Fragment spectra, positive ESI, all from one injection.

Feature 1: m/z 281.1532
91.0547 2.0% | 95.0859 2.2% | 115.0391 4.1% |
119.0857 3.4% | 133.0646 2.6% | 175.0753 100.0% (C11H11O2+) |
235.1116 6.8% (C17H15O+ (C2H6O lost)) | 248.1194 4.3% | 253.1584 3.4% |
263.1428 89.7% (C19H19O+ (H2O lost)) | 281.1531 42.7% (C19H21O2+ precursor)
-> Ion C19H21O2+, likely [M+H]+ of C19H20O2; structure open. Elutes at 10.2 min.

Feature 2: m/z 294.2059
161.0959 38.8% (C11H13O+) | 165.0544 21.4% (C9H9O3+) | 175.1116 10.6% (C12H15O+) |
179.1064 10.3% (C11H15O2+) | 203.1064 44.2% | 221.1169 100.0% (C13H17O3+ (C4H11N lost)) |
277.1793 2.3%
-> The ion is C17H28NO3+. Likely class: Benzene and substituted derivatives. Elutes at 10.2 min.

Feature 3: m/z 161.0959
79.0548 1.2% (C6H7+ (C5H6O lost)) | 91.0546 5.7% (C7H7+ (C4H6O lost)) | 93.0703 2.5% (C7H9+ (C4H4O lost)) |
95.0496 0.6% (C6H7O+ (C5H6 lost)) | 103.0545 0.7% (C8H7+ (C3H6O lost)) | 105.0701 25.8% (C8H9+ (C3H4O lost)) |
107.0494 1.0% (C7H7O+ (C4H6 lost)) | 115.0543 1.2% (C9H7+ (C2H6O lost)) | 117.0700 1.4% (C9H9+ (C2H4O lost)) |
118.0778 1.2% | 119.0856 1.0% (C9H11+ (C2H2O lost)) | 121.0649 3.8% (C8H9O+ (C3H4 lost)) |
128.0622 2.0% | 131.0492 0.8% (C9H7O+ (C2H6 lost)) | 131.0855 4.1% (C10H11+ (CH2O lost)) |
133.0648 3.7% | 133.1011 24.7% (C10H13+ (CO lost)) | 143.0854 1.6% (C11H11+ (H2O lost)) |
145.0646 1.2% (C10H9O+ (CH4 lost)) | 146.0725 9.2% (C10H10O+•) | 161.0959 100.0% (C11H13O+ precursor)
-> Level 3: related to the [M+H]+ ion of 4-Phenyl-3-buten-2-one, CC(=O)C=Cc1ccccc1, with +CH2 (+14.0157 Da). Ion C11H13O+, neutral C11H12O. Most simply one more CH2 (methylated form or homolog), position undetermined. The formula is firmer than the structure. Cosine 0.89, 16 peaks. Co-elutes with scan 2, which gives this ion as a fragment: possibly formed in the source. Elutes at 10.2 min.

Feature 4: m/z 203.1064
105.0702 4.9% (C8H9+ (C5H6O2 lost)) | 133.1012 5.2% (C10H13+ (C3H2O2 lost)) | 146.0725 2.1% |
147.0804 2.8% | 147.1167 2.5% | 160.0882 2.2% |
161.0959 100.0% (C11H13O+ (C2H2O lost)) | 175.1116 20.2% (C12H15O+ (CO lost)) | 203.1065 48.1% (C13H15O2+ precursor)
-> The ion is C13H15O2+. Elutes at 10.2 min.

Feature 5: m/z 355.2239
81.0704 2.0% | 83.0861 21.5% (C6H11+) | 95.0861 3.2% |
98.9846 29.6% (H4O4P+) | 101.0964 23.0% (C6H13O+) | 107.0858 2.3% |
109.1014 3.5% | 124.9999 9.1% (C2H6O4P+) | 143.0104 18.2% (C2H8O5P+) |
199.0729 100.0% (C6H16O5P+) | 255.1354 22.7% (C10H24O5P+) | 299.1618 10.2% (C12H28O6P+ (C4H8 lost)) |
355.2249 10.4% (C16H36O6P+ precursor)
-> Ion C16H36O6P+, likely [M+H]+ of C16H35O6P; structure open. Likely class: Organic phosphoric acids and derivatives. Elutes at 10.2 min.
Ranked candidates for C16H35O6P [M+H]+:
- CCCCOCCOP(=O)(OCCCC)OCCOCCCC (in silico): 22%
- other: 78%

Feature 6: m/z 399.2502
83.0861 27.3% (C6H11+) | 98.9845 24.5% (H4O4P+) | 101.0964 27.6% (C6H13O+) |
124.9999 7.7% (C2H6O4P+) | 143.0103 19.8% (C2H8O5P+) | 199.0728 100.0% (C6H16O5P+) |
225.0885 2.2% (C8H18O5P+) | 243.0989 2.9% (C8H20O6P+) | 299.1615 33.1% (C12H28O6P+) |
399.2505 4.5% (C18H40O7P+ precursor)
-> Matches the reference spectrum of Tri(butoxyethyl)phosphate. Formula C18H39O7P, ion [M+H]+, structure CCCCOCCOP(=O)(OCCOCCCC)OCCOCCCC. Regioisomers cannot be ruled out by MS2. Class: Organic phosphoric acids and derivatives. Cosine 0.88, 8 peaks. Elutes at 10.3 min.

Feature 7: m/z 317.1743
83.0497 7.6% (C5H7O+) | 111.0443 4.4% (C6H7O2+) | 137.0597 12.5% (C8H9O2+) |
145.0647 2.2% | 159.0804 13.7% (C11H11O+) | 159.1165 2.3% |
161.0597 3.7% | 168.0930 2.4% | 172.0884 3.1% |
173.0960 10.5% (C12H13O+) | 173.1325 2.4% | 175.0753 5.4% (C11H11O2+) |
183.1168 8.7% (C14H15+) | 187.0754 13.3% (C12H11O2+) | 187.1115 4.1% (C13H15O+) |
196.0883 4.1% | 199.0751 2.4% | 200.0831 6.5% |
201.0909 7.2% (C13H13O2+) | 201.1273 18.6% (C14H17O+) | 211.1116 12.2% (C15H15O+) |
214.0987 15.3% (C14H14O2+•) | 229.1222 100.0% (C15H17O2+ (C4H8O2 lost)) | 271.2057 2.1% |
299.2005 3.6% | 317.1746 19.6% (C19H25O4+ precursor)
-> Ion C19H25O4+, likely [M+H]+ of C19H24O4; structure open. Likely class: Prenol lipids. Elutes at 10.3 min.

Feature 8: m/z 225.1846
79.0548 2.2% (C6H7+) | 81.0705 17.3% (C6H9+) | 83.0861 5.1% (C6H11+) |
85.0289 23.5% (C4H5O2+) | 85.0653 10.5% (C5H9O+) | 93.0703 3.5% (C7H9+) |
95.0496 3.2% (C6H7O+) | 95.0860 23.6% (C7H11+) | 97.0652 2.5% (C6H9O+) |
97.1016 5.1% (C7H13+) | 99.0808 2.3% (C6H11O+) | 107.0858 3.7% (C8H11+) |
109.0651 15.9% (C7H9O+) | 109.1014 15.6% (C8H13+) | 111.0807 4.1% (C7H11O+) |
113.0599 7.8% (C6H9O2+) | 119.0857 1.4% (C9H11+) | 121.1014 1.9% (C9H13+) |
123.0805 7.9% (C8H11O+) | 123.1170 6.6% (C9H15+) | 125.0962 1.5% (C8H13O+) |
127.0755 8.0% (C7H11O2+ (C7H14 lost)) | 127.1117 1.1% (C8H15O+ (C6H10O lost)) | 133.1013 1.8% |
137.0961 3.2% (C9H13O+ (C5H12O lost)) | 137.1323 1.6% (C10H17+ (C4H8O2 lost)) | 147.1168 1.3% (C11H15+ (C3H10O2 lost)) |
149.1325 3.2% (C11H17+ (C3H8O2 lost)) | 151.1118 1.9% (C10H15O+ (C4H10O lost)) | 151.1481 4.2% (C11H19+ (C3H6O2 lost)) |
165.1638 1.6% (C12H21+ (C2H4O2 lost)) | 179.1793 3.4% (C13H23+ (CH2O2 lost)) | 189.1637 2.0% (C14H21+ (2 H2O lost)) |
197.1900 1.7% (C13H25O+ (CO lost)) | 207.1742 3.6% (C14H23O+ (H2O lost)) | 225.1847 100.0% (C14H25O2+ precursor)
-> The ion is C14H25O2+. Elutes at 10.3 min.

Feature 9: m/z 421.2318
120.9661 0.7% | 141.0884 1.8% (C6H14NaO2+) | 146.9816 36.6% (C2H5NaO4P+) |
203.0443 5.9% (C6H13NaO4P+) | 221.0547 11.8% (C6H15NaO5P+) | 321.1434 31.6% (C12H27NaO6P+) |
421.2323 100.0% (C18H39NaO7P+ precursor)
-> Ion C18H39NaO7P+, likely [M+Na]+ of C18H39O7P; structure open. Likely class: Organic phosphoric acids and derivatives. Elutes at 10.3 min.
Ranked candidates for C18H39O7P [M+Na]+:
- Tri(butoxyethyl)phosphate, CCCCOCCOP(=O)(OCCOCCCC)OCCOCCCC: 17%
- other: 83%

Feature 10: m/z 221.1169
79.0548 5.9% (C6H7+) | 81.0704 57.3% (C6H9+) | 83.0860 5.3% (C6H11+) |
93.0702 5.7% (C7H9+) | 95.0859 46.1% (C7H11+) | 97.0649 3.8% |
97.1016 2.7% | 105.0334 3.5% | 105.0704 6.3% (C8H9+) |
107.0860 6.4% (C8H11+) | 109.0647 2.7% | 109.1014 20.3% (C8H13+) |
119.0859 7.9% (C9H11+) | 121.1014 5.0% (C9H13+) | 123.0803 2.7% |
123.1171 7.0% (C9H15+ (C4H2O3 lost)) | 133.1011 15.1% (C10H13+ (C3H4O3 lost)) | 135.1168 2.7% |
137.0597 19.7% (C8H9O2+ (C5H8O lost)) | 137.0963 5.9% (C9H13O+ (C4H4O2 lost)) | 137.1323 4.8% (C10H17+ (C3O3 lost)) |
147.0801 3.2% | 147.1169 12.3% (C11H15+ (C2H2O3 lost)) | 151.0749 3.3% |
161.0960 100.0% (C11H13O+ (C2H4O2 lost)) | 161.1321 4.2% | 163.1482 6.8% |
165.0545 92.8% (C9H9O3+ (C4H8 lost)) | 165.1269 4.0% (C11H17O+ (C2O2 lost)) | 175.1119 23.0% (C12H15O+ (CH2O2 lost)) |
175.1477 4.1% | 179.1065 75.8% (C11H15O2+ (C2H2O lost)) | 193.1218 4.9% (C12H17O2+ (CO lost)) |
203.1060 18.4% | 203.1795 11.8% | 221.1166 83.7% (C13H17O3+ precursor)
-> The ion is C13H17O3+. Elutes at 10.3 min.

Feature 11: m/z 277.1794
79.0549 7.7% (C6H7+) | 81.0705 10.4% (C6H9+) | 83.0496 4.4% (C5H7O+) |
91.0547 4.3% (C7H7+) | 93.0705 13.8% (C7H9+) | 95.0496 6.3% (C6H7O+) |
95.0862 7.9% (C7H11+) | 105.0703 7.6% (C8H9+) | 107.0861 8.9% (C8H11+) |
109.0653 4.2% (C7H9O+) | 109.1016 9.1% (C8H13+) | 119.0855 7.5% (C9H11+) |
121.1013 9.6% (C9H13+) | 123.1171 5.5% (C9H15+) | 133.1010 9.6% (C10H13+) |
135.1168 5.5% (C10H15+) | 137.0596 10.1% (C8H9O2+) | 147.1167 8.5% (C11H15+) |
149.1325 5.1% (C11H17+) | 151.1115 5.8% (C10H15O+) | 159.1168 5.1% (C12H15+) |
161.0960 32.8% (C11H13O+) | 161.1325 6.7% (C12H17+) | 165.0546 17.6% (C9H9O3+) |
175.1118 11.5% (C12H15O+) | 175.1482 5.1% (C13H19+) | 179.1068 17.4% (C11H15O2+ (C6H10O lost)) |
189.1277 4.3% (C13H17O+ (C4H8O2 lost)) | 203.1067 18.3% (C13H15O2+ (C4H10O lost)) | 219.1379 4.7% (C14H19O2+ (C3H6O lost)) |
221.1170 29.0% (C13H17O3+ (C4H8 lost)) | 235.1689 100.0% (C15H23O2+ (C2H2O lost)) | 241.1952 4.7% |
249.2211 4.3% | 259.2061 8.2% | 277.1801 89.4% (C17H25O3+ precursor)
-> The ion is C17H25O3+. Elutes at 10.3 min.

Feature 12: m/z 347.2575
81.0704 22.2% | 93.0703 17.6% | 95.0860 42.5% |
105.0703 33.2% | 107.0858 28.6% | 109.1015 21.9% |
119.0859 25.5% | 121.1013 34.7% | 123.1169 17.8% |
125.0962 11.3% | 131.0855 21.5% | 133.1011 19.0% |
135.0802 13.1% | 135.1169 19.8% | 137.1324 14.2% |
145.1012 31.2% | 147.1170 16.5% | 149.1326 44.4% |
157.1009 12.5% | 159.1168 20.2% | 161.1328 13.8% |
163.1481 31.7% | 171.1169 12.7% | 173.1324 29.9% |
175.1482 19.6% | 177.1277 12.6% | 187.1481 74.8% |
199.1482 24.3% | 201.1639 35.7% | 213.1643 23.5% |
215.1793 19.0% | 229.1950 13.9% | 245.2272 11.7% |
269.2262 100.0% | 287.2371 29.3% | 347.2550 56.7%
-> No annotation. Elutes at 10.5 min.

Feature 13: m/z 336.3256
79.0548 13.8% (C6H7+) | 81.0704 83.7% (C6H9+) | 83.0861 46.7% (C6H11+) |
85.1015 7.8% (C6H13+) | 89.0602 9.1% | 91.0548 10.6% (C7H7+) |
93.0703 18.7% (C7H9+) | 95.0860 100.0% (C7H11+) | 97.0651 11.5% (C6H9O+) |
97.1016 46.0% (C7H13+) | 100.0760 14.7% (C5H10NO+) | 105.0702 16.4% (C8H9+) |
107.0858 21.4% (C8H11+) | 109.1015 63.5% (C8H13+) | 111.0808 11.0% (C7H11O+) |
111.1170 16.4% (C8H15+) | 114.0916 15.2% (C6H12NO+) | 119.0857 18.8% (C9H11+) |
121.1013 27.9% (C9H13+) | 123.1169 33.6% (C9H15+) | 125.0961 8.7% (C8H13O+) |
128.1074 10.2% (C7H14NO+) | 133.1012 27.8% (C10H13+) | 135.1169 25.0% (C10H15+) |
137.1326 13.7% (C10H17+) | 142.1228 6.5% (C8H16NO+) | 147.1169 21.1% (C11H15+) |
149.1325 14.9% (C11H17+) | 151.1483 9.6% (C11H19+) | 161.1324 19.4% (C12H17+) |
163.1478 7.7% (C12H19+) | 175.1483 13.1% (C13H19+) | 189.1643 6.6% |
301.2886 41.2% (C22H37+ (H2O + NH3 lost)) | 319.2993 76.3% (C22H39O+ (NH3 lost)) | 336.3257 33.8% (C22H42NO+ precursor)
-> Ion C22H42NO+, likely [M+H]+ of C22H41NO; structure open. Elutes at 10.8 min.

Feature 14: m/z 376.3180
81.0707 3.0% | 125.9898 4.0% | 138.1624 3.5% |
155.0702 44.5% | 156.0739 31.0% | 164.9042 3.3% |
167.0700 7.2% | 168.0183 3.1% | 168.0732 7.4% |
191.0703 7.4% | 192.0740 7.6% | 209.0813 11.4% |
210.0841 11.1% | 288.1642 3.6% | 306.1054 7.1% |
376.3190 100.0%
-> Unassigned. Elutes at 10.9 min.

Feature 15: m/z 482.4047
89.0602 100.0% | 93.0704 4.5% (C7H9+) | 109.1013 10.4% (C8H13+) |
112.9827 5.2% | 117.0219 4.9% | 133.0860 76.9% |
135.0806 6.9% | 166.1992 4.4% | 177.1122 16.7% |
195.1222 6.6% (C8H19O5+) | 227.2011 9.3% (C14H27O2+) | 283.1752 52.1% (C12H27O7+)
-> Ion C25H56NO7+, likely [M+NH4]+ of C25H52O7; structure open. Likely class: Organooxygen compounds. Elutes at 10.9 min.
Ranked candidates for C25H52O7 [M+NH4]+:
- CCCCCCCCCCCCCOCCOCCOCCOCCOCCOCCO: 28%
- CCCCCCCCCCCC(C)OCCOCCOCCOCCOCCOCCO (in silico): 6%
- other: 66%

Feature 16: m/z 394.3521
83.0860 2.6% | 85.1017 13.3% (C6H13+) | 87.0448 4.0% |
89.0603 100.0% | 97.1018 2.3% | 107.0705 5.2% (C4H11O3+) |
133.0861 52.8% | 151.0968 8.9% (C6H15O4+) | 177.1125 8.4% |
195.1227 64.5% (C8H19O5+) | 288.0907 2.3% | 330.1870 2.7% |
331.7728 2.2% | 351.3598 2.6% | 357.1872 2.4% |
377.3268 7.8% (C21H45O5+ (NH3 lost))
-> Ion C21H48NO5+, likely [M+NH4]+ of C21H44O5; structure open. Likely class: Organooxygen compounds. Elutes at 11.0 min.
Ranked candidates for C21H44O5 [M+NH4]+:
- 2-[2-[2-(2-tridecoxyethoxy)ethoxy]ethoxy]ethanol, CCCCCCCCCCCCCOCCOCCOCCOCCO: 13%
- 2-[2-[2-(2-tridecan-7-yloxyethoxy)ethoxy]ethoxy]ethanol, CCCCCCC(CCCCCC)OCCOCCOCCOCCO: 6%
- CCCCCCCCCCCC(C)OCCOCCOCCOCCO (in silico): 4%
- other: 77%

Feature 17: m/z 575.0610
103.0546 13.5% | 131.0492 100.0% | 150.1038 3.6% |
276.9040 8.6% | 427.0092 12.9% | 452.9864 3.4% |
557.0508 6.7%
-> No annotation. Elutes at 11.1 min.

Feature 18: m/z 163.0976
81.0453 32.8% (C4H5N2+ (C4H6N2 lost)) | 82.0531 10.8% | 95.0608 12.5% (C5H7N2+ (C3H4N2 lost)) |
95.0859 2.4% | 97.0764 18.4% (C5H9N2+ (C3H2N2 lost)) | 98.0718 2.5% |
107.0859 2.6% | 110.0721 2.2% | 120.0557 2.6% |
121.0762 5.6% (C7H9N2+ (CH2N2 lost)) | 121.1015 2.3% | 122.0715 100.0% (C6H8N3+ (C2H3N lost)) |
123.0793 13.1% (C6H9N3+•) | 136.0869 43.4% (C7H10N3+ (HCN lost)) | 140.0819 10.6% |
146.0712 2.0% | 163.0978 89.8% (C8H11N4+ precursor)
-> The ion is C8H11N4+. Elutes at 11.3 min.

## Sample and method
Source given for the study: environmental samples
MS platform: Q Exactive
Preparation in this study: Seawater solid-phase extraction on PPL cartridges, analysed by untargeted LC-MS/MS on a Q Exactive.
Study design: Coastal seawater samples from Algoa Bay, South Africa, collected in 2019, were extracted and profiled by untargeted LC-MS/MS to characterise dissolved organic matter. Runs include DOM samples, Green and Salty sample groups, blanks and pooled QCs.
Material: coastal sea water DOM
Extract: PPL solid-phase extraction
Project: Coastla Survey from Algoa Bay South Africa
